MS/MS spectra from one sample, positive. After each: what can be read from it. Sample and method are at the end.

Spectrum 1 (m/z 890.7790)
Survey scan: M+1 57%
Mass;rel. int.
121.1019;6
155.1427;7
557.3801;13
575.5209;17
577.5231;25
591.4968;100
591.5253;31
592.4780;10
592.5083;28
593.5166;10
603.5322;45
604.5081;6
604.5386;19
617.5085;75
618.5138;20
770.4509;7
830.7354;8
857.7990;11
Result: The ion is C55H104NO7+. Likely class: Glycerolipids. Elutes at 456 s. Collision energy 20.

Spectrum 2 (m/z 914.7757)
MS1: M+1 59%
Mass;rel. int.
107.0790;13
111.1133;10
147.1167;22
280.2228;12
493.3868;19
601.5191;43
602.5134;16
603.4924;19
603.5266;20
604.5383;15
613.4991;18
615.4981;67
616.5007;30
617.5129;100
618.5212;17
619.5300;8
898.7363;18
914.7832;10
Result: Fragments: 617.5129 C39H69O5+, 615.4981 C39H67O5+, 613.4991 C36H69O7+, 602.5134 C38H68NO4+, 601.5191 C39H69O4+, 147.1167 C11H15+. C57H104NO7+; most likely C57H100O7 as [M+NH4]+. No structure assigned. Elutes at 453 s. Collision energy 20.

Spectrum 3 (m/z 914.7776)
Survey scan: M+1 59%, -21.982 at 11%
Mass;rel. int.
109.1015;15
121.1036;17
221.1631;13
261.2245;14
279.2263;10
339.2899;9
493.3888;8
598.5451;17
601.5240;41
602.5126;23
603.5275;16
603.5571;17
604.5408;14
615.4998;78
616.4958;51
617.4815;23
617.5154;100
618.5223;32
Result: Peaks explained: 617.5154 C39H69O5+, 617.4815 C38H65O6+, 616.4958 C38H66NO5+, 615.4998 C39H67O5+, 602.5126 C38H68NO4+, 598.5451 C36H72NO5+. The ion is C57H104NO7+. Elutes at 453 s. Collision energy 20.

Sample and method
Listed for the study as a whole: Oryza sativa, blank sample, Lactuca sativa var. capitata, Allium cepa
Acquired on: Waters Xevo G2 Q-Tof
This injection: biomaterial provider: NARO Genebank; tissue: caryopsis; bio material: MAFF:JP205306
Study: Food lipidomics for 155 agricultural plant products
